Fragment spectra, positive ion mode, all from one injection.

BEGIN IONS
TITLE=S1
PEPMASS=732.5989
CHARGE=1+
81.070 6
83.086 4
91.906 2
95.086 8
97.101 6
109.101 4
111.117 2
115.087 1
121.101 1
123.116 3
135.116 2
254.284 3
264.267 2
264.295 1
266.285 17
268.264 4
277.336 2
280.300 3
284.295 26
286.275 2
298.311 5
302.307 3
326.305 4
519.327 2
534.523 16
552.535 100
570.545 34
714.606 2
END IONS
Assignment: C41H82NO9+; most likely C41H81NO9 as [M+H]+. No structure assigned. (p = 0.97). RT = 9.8 min.
Fragment ions: m/z 81.070 C6H9+ | m/z 83.086 C6H11+ | m/z 95.086 C7H11+ | m/z 97.101 C7H13+ | m/z 109.101 C8H13+ | m/z 266.285 C18H36N+ | m/z 268.264 C17H34NO+ | m/z 284.295 C18H38NO+ | m/z 298.311 C19H40NO+ | m/z 326.305 C20H40NO2+ | m/z 534.523 C35H68NO2+ | m/z 552.535 C35H70NO3+ | m/z 570.545 C35H72NO4+

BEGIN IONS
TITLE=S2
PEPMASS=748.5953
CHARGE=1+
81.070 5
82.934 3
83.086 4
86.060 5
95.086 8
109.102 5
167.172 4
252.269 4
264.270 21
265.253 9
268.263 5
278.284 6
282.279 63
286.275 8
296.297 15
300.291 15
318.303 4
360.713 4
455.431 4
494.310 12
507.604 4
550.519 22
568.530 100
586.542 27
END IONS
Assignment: C41H82NO10+; most likely C41H81NO10 as [M+H]+. No structure assigned. Likely class: Sphingolipids. (p = 0.98). RT = 9.6 min.
Fragment ions: m/z 81.070 C6H9+ | m/z 86.060 C4H8NO+ | m/z 95.086 C7H11+ | m/z 109.102 C8H13+ | m/z 264.270 C18H34N+ | m/z 265.253 C18H33O+ | m/z 268.263 C17H34NO+ | m/z 278.284 C19H36N+ | m/z 282.279 C18H36NO+ | m/z 286.275 C17H36NO2+ | m/z 300.291 C18H38NO2+ | m/z 550.519 C35H68NO3+ | m/z 568.530 C35H70NO4+ | m/z 586.542 C35H72NO5+

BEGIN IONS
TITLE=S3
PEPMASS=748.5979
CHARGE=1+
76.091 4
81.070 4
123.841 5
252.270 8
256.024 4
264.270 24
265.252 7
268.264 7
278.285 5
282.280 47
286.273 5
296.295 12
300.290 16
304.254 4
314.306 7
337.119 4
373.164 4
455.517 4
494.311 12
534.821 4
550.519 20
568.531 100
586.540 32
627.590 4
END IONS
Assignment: C41H82NO10+; most likely C41H81NO10 as [M+H]+. No structure assigned. Likely class: Sphingolipids. (p = 0.97). RT = 9.7 min.
Fragment ions: m/z 252.270 C17H34N+ | m/z 264.270 C18H34N+ | m/z 265.252 C18H33O+ | m/z 268.264 C17H34NO+ | m/z 278.285 C19H36N+ | m/z 282.280 C18H36NO+ | m/z 296.295 C19H38NO+ | m/z 300.290 C18H38NO2+ | m/z 314.306 C19H40NO2+ | m/z 550.519 C35H68NO3+ | m/z 568.531 C35H70NO4+ | m/z 586.540 C35H72NO5+ | m/z 627.590 C39H79O5+

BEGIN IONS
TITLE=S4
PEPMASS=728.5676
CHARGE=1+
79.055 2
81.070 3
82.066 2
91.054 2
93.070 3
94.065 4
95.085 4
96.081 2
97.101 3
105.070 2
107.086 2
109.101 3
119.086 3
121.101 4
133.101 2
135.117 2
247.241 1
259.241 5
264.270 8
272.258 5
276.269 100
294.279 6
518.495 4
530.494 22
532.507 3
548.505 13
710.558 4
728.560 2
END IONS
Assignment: Lipid HexCer 35:2;O3 (C41H77NO9, [M+H]+); chains and positions are not fixed. (p = 0.91). RT = 9.6 min.
Fragment ions: m/z 94.065 C6H8N+ | m/z 259.241 C19H31+ | m/z 264.270 C18H34N+ | m/z 272.258 C16H34NO2+ | m/z 276.269 C19H34N+ | m/z 294.279 C19H36NO+ | m/z 530.494 C35H64NO2+ | m/z 548.505 C35H66NO3+ | m/z 728.560 C41H78NO9+ (precursor)

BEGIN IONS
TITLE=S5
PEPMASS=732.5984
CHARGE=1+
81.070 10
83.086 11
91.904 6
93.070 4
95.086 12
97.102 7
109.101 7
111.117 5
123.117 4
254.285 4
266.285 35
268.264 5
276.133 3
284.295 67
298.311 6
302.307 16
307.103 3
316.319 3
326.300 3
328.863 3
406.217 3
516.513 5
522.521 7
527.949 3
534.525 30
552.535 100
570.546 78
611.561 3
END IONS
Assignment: C41H82NO9+; most likely C41H81NO9 as [M+H]+. No structure assigned. (p = 0.96). RT = 10.0 min.
Fragment ions: m/z 81.070 C6H9+ | m/z 83.086 C6H11+ | m/z 93.070 C7H9+ | m/z 95.086 C7H11+ | m/z 97.102 C7H13+ | m/z 109.101 C8H13+ | m/z 111.117 C8H15+ | m/z 123.117 C9H15+ | m/z 266.285 C18H36N+ | m/z 268.264 C17H34NO+ | m/z 284.295 C18H38NO+ | m/z 298.311 C19H40NO+ | m/z 302.307 C18H40NO2+ | m/z 534.525 C35H68NO2+ | m/z 552.535 C35H70NO3+ | m/z 570.546 C35H72NO4+

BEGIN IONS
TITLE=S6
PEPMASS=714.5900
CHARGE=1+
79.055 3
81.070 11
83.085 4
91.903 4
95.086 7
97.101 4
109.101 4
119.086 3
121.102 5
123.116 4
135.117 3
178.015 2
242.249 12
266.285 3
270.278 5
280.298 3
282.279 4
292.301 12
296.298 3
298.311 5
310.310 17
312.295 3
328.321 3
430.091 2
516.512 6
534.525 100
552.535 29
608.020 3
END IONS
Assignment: C41H80NO8+; most likely C41H79NO8 as [M+H]+. No structure assigned. Likely class: Sphingolipids. (p = 0.93). RT = 10.0 min.
Fragment ions: m/z 81.070 C6H9+ | m/z 95.086 C7H11+ | m/z 242.249 C15H32NO+ | m/z 270.278 C17H36NO+ | m/z 292.301 C20H38N+ | m/z 298.311 C19H40NO+ | m/z 310.310 C20H40NO+ | m/z 516.512 C35H66NO+ | m/z 534.525 C35H68NO2+ | m/z 552.535 C35H70NO3+

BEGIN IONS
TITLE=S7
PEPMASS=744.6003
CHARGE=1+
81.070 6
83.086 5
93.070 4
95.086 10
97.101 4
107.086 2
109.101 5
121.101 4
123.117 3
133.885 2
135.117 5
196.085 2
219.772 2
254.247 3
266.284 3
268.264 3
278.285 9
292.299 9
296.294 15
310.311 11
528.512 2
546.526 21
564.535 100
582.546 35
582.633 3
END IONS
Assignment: C42H82NO9+; most likely C42H81NO9 as [M+H]+. No structure assigned. Likely class: Sphingolipids. (p = 0.94). RT = 9.6 min.
Fragment ions: m/z 81.070 C6H9+ | m/z 83.086 C6H11+ | m/z 95.086 C7H11+ | m/z 97.101 C7H13+ | m/z 109.101 C8H13+ | m/z 135.117 C10H15+ | m/z 278.285 C19H36N+ | m/z 292.299 C20H38N+ | m/z 296.294 C19H38NO+ | m/z 310.311 C20H40NO+ | m/z 546.526 C36H68NO2+ | m/z 564.535 C36H70NO3+ | m/z 582.546 C36H72NO4+

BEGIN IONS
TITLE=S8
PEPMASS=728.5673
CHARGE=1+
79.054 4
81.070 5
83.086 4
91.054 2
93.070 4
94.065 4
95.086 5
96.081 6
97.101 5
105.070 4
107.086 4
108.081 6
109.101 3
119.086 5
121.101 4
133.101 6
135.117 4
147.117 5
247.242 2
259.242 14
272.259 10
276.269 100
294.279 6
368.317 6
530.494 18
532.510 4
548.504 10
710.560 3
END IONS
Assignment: Lipid HexCer 35:2;O3 (C41H77NO9, [M+H]+); chains and positions are not fixed. (p = 0.93). RT = 9.7 min.
Fragment ions: m/z 79.054 C6H7+ | m/z 81.070 C6H9+ | m/z 83.086 C6H11+ | m/z 95.086 C7H11+ | m/z 96.081 C6H10N+ | m/z 97.101 C7H13+ | m/z 105.070 C8H9+ | m/z 108.081 C7H10N+ | m/z 119.086 C9H11+ | m/z 133.101 C10H13+ | m/z 147.117 C11H15+ | m/z 259.242 C19H31+ | m/z 272.259 C16H34NO2+ | m/z 276.269 C19H34N+ | m/z 294.279 C19H36NO+ | m/z 368.317 C22H42NO3+ | m/z 530.494 C35H64NO2+ | m/z 548.504 C35H66NO3+

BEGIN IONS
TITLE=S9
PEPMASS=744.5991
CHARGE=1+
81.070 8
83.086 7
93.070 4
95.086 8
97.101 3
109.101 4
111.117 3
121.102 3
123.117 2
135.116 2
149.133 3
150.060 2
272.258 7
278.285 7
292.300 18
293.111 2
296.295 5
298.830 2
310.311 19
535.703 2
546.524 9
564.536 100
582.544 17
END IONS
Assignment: C42H82NO9+; most likely C42H81NO9 as [M+H]+. No structure assigned. Likely class: Sphingolipids. (p = 0.93). RT = 10.2 min.
Fragment ions: m/z 81.070 C6H9+ | m/z 83.086 C6H11+ | m/z 93.070 C7H9+ | m/z 95.086 C7H11+ | m/z 272.258 C16H34NO2+ | m/z 278.285 C19H36N+ | m/z 292.300 C20H38N+ | m/z 296.295 C19H38NO+ | m/z 310.311 C20H40NO+ | m/z 546.524 C36H68NO2+ | m/z 564.536 C36H70NO3+ | m/z 582.544 C36H72NO4+

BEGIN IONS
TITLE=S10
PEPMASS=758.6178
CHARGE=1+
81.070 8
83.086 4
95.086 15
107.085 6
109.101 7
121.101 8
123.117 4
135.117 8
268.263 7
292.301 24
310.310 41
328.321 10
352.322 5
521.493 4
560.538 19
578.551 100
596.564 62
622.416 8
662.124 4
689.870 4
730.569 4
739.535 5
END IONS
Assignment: Lipid HexCer 37:1;O3 (C43H83NO9, [M+H]+); chains and positions are not fixed. (p = 0.94). RT = 10.2 min.
Fragment ions: m/z 81.070 C6H9+ | m/z 95.086 C7H11+ | m/z 107.085 C8H11+ | m/z 109.101 C8H13+ | m/z 135.117 C10H15+ | m/z 268.263 C17H34NO+ | m/z 292.301 C20H38N+ | m/z 310.310 C20H40NO+ | m/z 328.321 C20H42NO2+ | m/z 352.322 C22H42NO2+ | m/z 521.493 C34H65O3+ | m/z 560.538 C37H70NO2+ | m/z 578.551 C37H72NO3+ | m/z 596.564 C37H74NO4+

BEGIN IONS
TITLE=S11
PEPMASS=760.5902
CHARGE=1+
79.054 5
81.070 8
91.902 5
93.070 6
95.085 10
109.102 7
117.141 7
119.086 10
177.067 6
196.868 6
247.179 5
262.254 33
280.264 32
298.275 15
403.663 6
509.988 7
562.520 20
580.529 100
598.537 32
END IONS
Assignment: C42H82NO10+; most likely C42H81NO10 as [M+H]+. No structure assigned. Likely class: Sphingolipids. (p = 0.94). RT = 9.8 min.
Fragment ions: m/z 79.054 C6H7+ | m/z 81.070 C6H9+ | m/z 93.070 C7H9+ | m/z 95.085 C7H11+ | m/z 109.102 C8H13+ | m/z 119.086 C9H11+ | m/z 262.254 C18H32N+ | m/z 280.264 C18H34NO+ | m/z 298.275 C18H36NO2+ | m/z 562.520 C36H68NO3+ | m/z 580.529 C36H70NO4+

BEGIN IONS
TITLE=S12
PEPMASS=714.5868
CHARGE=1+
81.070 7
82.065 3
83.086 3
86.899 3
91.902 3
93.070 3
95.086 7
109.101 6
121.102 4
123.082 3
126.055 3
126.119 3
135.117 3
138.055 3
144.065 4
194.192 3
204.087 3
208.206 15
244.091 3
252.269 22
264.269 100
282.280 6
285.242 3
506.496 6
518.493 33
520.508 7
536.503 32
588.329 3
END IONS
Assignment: Lipid: HexCer 18:1;O2/17:0 (C41H79NO8, [M+H]+). Double-bond positions are not determined. RT = 9.9 min.
Fragment ions: m/z 81.070 C6H9+ | m/z 95.086 C7H11+ | m/z 109.101 C8H13+ | m/z 208.206 C14H26N+ | m/z 252.269 C17H34N+ | m/z 264.269 C18H34N+ | m/z 282.280 C18H36NO+ | m/z 506.496 C33H64NO2+ | m/z 518.493 C34H64NO2+ | m/z 520.508 C34H66NO2+ | m/z 536.503 C34H66NO3+

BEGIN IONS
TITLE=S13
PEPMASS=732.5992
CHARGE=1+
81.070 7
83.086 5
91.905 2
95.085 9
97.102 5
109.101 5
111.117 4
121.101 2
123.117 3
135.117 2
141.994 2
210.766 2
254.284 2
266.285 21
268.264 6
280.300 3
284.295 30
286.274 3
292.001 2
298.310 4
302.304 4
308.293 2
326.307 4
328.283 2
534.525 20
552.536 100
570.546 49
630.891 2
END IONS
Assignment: C41H82NO9+; most likely C41H81NO9 as [M+H]+. No structure assigned. (p = 0.97). RT = 9.9 min.
Fragment ions: m/z 81.070 C6H9+ | m/z 83.086 C6H11+ | m/z 95.085 C7H11+ | m/z 97.102 C7H13+ | m/z 109.101 C8H13+ | m/z 266.285 C18H36N+ | m/z 268.264 C17H34NO+ | m/z 284.295 C18H38NO+ | m/z 534.525 C35H68NO2+ | m/z 552.536 C35H70NO3+ | m/z 570.546 C35H72NO4+

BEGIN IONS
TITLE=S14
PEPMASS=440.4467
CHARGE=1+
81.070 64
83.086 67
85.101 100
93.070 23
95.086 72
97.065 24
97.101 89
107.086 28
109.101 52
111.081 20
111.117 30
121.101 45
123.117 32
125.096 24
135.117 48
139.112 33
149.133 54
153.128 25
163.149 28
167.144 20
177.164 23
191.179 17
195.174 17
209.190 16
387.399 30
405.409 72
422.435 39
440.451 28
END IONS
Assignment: C28H58NO2+; most likely C28H57NO2 as [M+H]+. No structure assigned. Likely class: Fatty Acyls. (p = 0.84). RT = 10.1 min.
Fragment ions: m/z 81.070 C6H9+ | m/z 83.086 C6H11+ | m/z 85.101 C6H13+ | m/z 93.070 C7H9+ | m/z 95.086 C7H11+ | m/z 97.065 C6H9O+ | m/z 97.101 C7H13+ | m/z 107.086 C8H11+ | m/z 109.101 C8H13+ | m/z 111.081 C7H11O+ | m/z 111.117 C8H15+ | m/z 123.117 C9H15+ | m/z 125.096 C8H13O+ | m/z 135.117 C10H15+ | m/z 139.112 C9H15O+ | m/z 149.133 C11H17+ | m/z 153.128 C10H17O+ | m/z 163.149 C12H19+ | m/z 167.144 C11H19O+ | m/z 177.164 C13H21+ | m/z 191.179 C14H23+ | m/z 195.174 C13H23O+ | m/z 209.190 C14H25O+ | m/z 387.399 C28H51+ loss of 2 H2O + NH3 | m/z 405.409 C28H53O+ loss of H2O + NH3 | m/z 422.435 C28H56NO+ loss of H2O | m/z 440.451 C28H58NO2+ (precursor)

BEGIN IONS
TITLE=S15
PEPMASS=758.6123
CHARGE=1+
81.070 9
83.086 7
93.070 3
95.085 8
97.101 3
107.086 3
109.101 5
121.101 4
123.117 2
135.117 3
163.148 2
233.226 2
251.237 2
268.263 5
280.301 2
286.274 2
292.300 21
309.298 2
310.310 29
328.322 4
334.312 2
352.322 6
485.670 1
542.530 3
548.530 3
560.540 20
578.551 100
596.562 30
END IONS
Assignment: Lipid HexCer 37:1;O3 (C43H83NO9, [M+H]+); chains and positions are not fixed. (p = 0.94). RT = 10.0 min.
Fragment ions: m/z 81.070 C6H9+ | m/z 83.086 C6H11+ | m/z 95.085 C7H11+ | m/z 109.101 C8H13+ | m/z 268.263 C17H34NO+ | m/z 292.300 C20H38N+ | m/z 310.310 C20H40NO+ | m/z 352.322 C22H42NO2+ | m/z 560.540 C37H70NO2+ | m/z 578.551 C37H72NO3+ | m/z 596.562 C37H74NO4+

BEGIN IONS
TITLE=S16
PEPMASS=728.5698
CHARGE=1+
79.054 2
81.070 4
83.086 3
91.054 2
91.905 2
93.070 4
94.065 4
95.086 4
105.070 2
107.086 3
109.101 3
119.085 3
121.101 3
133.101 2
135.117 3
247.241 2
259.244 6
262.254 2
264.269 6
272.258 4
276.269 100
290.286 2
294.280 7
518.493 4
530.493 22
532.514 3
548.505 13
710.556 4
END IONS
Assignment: Lipid HexCer 35:2;O3 (C41H77NO9, [M+H]+); chains and positions are not fixed. (p = 0.92). RT = 9.6 min.
Fragment ions: m/z 81.070 C6H9+ | m/z 93.070 C7H9+ | m/z 95.086 C7H11+ | m/z 264.269 C18H34N+ | m/z 272.258 C16H34NO2+ | m/z 276.269 C19H34N+ | m/z 294.280 C19H36NO+ | m/z 530.493 C35H64NO2+ | m/z 548.505 C35H66NO3+

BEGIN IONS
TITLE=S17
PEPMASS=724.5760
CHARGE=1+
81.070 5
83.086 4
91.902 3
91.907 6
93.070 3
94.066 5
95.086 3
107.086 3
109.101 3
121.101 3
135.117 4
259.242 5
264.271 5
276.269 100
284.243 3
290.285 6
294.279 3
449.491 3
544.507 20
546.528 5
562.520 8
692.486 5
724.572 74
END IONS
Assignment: Lipid HexCer 36:3;O2 (C42H77NO8, [M+H]+); chains and positions are not fixed. (p = 0.90). RT = 10.1 min.
Fragment ions: m/z 81.070 C6H9+ | m/z 94.066 C6H8N+ | m/z 135.117 C10H15+ | m/z 259.242 C19H31+ | m/z 276.269 C19H34N+ | m/z 290.285 C20H36N+ | m/z 544.507 C36H66NO2+ | m/z 546.528 C36H68NO2+ | m/z 562.520 C36H68NO3+ | m/z 724.572 C42H78NO8+ (precursor)

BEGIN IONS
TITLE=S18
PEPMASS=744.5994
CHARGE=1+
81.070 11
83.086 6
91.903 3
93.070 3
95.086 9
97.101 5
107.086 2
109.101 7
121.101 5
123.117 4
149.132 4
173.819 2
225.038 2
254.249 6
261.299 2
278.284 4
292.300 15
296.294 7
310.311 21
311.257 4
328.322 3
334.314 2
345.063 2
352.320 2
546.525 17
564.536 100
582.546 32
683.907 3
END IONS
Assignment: C42H82NO9+; most likely C42H81NO9 as [M+H]+. No structure assigned. Likely class: Sphingolipids. (p = 0.92). RT = 9.7 min.
Fragment ions: m/z 81.070 C6H9+ | m/z 83.086 C6H11+ | m/z 95.086 C7H11+ | m/z 97.101 C7H13+ | m/z 109.101 C8H13+ | m/z 149.132 C11H17+ | m/z 254.249 C16H32NO+ | m/z 292.300 C20H38N+ | m/z 296.294 C19H38NO+ | m/z 310.311 C20H40NO+ | m/z 546.525 C36H68NO2+ | m/z 564.536 C36H70NO3+ | m/z 582.546 C36H72NO4+

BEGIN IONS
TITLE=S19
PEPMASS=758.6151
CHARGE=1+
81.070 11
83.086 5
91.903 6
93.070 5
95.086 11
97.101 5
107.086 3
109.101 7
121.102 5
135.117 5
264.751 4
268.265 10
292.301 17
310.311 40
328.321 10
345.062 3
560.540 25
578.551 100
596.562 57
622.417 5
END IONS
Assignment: Lipid HexCer 37:1;O3 (C43H83NO9, [M+H]+); chains and positions are not fixed. (p = 0.94). RT = 10.2 min.
Fragment ions: m/z 81.070 C6H9+ | m/z 83.086 C6H11+ | m/z 93.070 C7H9+ | m/z 95.086 C7H11+ | m/z 97.101 C7H13+ | m/z 109.101 C8H13+ | m/z 135.117 C10H15+ | m/z 292.301 C20H38N+ | m/z 310.311 C20H40NO+ | m/z 328.321 C20H42NO2+ | m/z 560.540 C37H70NO2+ | m/z 578.551 C37H72NO3+ | m/z 596.562 C37H74NO4+

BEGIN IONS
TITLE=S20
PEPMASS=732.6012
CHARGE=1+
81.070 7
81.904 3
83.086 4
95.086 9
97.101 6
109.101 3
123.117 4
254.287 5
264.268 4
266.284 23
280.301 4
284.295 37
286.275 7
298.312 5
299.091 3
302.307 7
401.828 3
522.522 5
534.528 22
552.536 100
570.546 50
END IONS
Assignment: C41H82NO9+; most likely C41H81NO9 as [M+H]+. No structure assigned. (p = 0.97). RT = 10.1 min.
Fragment ions: m/z 81.070 C6H9+ | m/z 83.086 C6H11+ | m/z 95.086 C7H11+ | m/z 97.101 C7H13+ | m/z 266.284 C18H36N+ | m/z 280.301 C19H38N+ | m/z 284.295 C18H38NO+ | m/z 286.275 C17H36NO2+ | m/z 298.312 C19H40NO+ | m/z 302.307 C18H40NO2+ | m/z 534.528 C35H68NO2+ | m/z 552.536 C35H70NO3+ | m/z 570.546 C35H72NO4+

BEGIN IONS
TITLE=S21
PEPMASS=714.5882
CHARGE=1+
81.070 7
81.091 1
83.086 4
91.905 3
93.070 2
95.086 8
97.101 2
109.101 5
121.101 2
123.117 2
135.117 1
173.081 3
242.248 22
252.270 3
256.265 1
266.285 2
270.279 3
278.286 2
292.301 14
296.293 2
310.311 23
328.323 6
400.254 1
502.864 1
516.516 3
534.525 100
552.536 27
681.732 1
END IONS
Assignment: C41H80NO8+; most likely C41H79NO8 as [M+H]+. No structure assigned. Likely class: Sphingolipids. (p = 0.94). RT = 10.0 min.
Fragment ions: m/z 81.070 C6H9+ | m/z 95.086 C7H11+ | m/z 109.101 C8H13+ | m/z 242.248 C15H32NO+ | m/z 292.301 C20H38N+ | m/z 310.311 C20H40NO+ | m/z 328.323 C20H42NO2+ | m/z 534.525 C35H68NO2+ | m/z 552.536 C35H70NO3+

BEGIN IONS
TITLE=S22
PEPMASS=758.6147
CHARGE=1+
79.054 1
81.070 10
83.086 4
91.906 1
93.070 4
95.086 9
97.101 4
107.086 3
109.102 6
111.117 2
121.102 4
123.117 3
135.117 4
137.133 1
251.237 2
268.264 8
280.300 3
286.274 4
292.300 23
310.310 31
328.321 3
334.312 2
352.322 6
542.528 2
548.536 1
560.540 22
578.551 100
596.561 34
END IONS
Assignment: Lipid HexCer 37:1;O3 (C43H83NO9, [M+H]+); chains and positions are not fixed. (p = 0.94). RT = 10.0 min.
Fragment ions: m/z 81.070 C6H9+ | m/z 95.086 C7H11+ | m/z 97.101 C7H13+ | m/z 109.102 C8H13+ | m/z 268.264 C17H34NO+ | m/z 286.274 C17H36NO2+ | m/z 292.300 C20H38N+ | m/z 310.310 C20H40NO+ | m/z 352.322 C22H42NO2+ | m/z 560.540 C37H70NO2+ | m/z 578.551 C37H72NO3+ | m/z 596.561 C37H74NO4+

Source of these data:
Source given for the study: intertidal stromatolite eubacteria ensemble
Acquired on: Q Exactive
Preparation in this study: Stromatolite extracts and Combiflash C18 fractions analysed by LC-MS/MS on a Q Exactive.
Run details: setting: intertidal pool
Title: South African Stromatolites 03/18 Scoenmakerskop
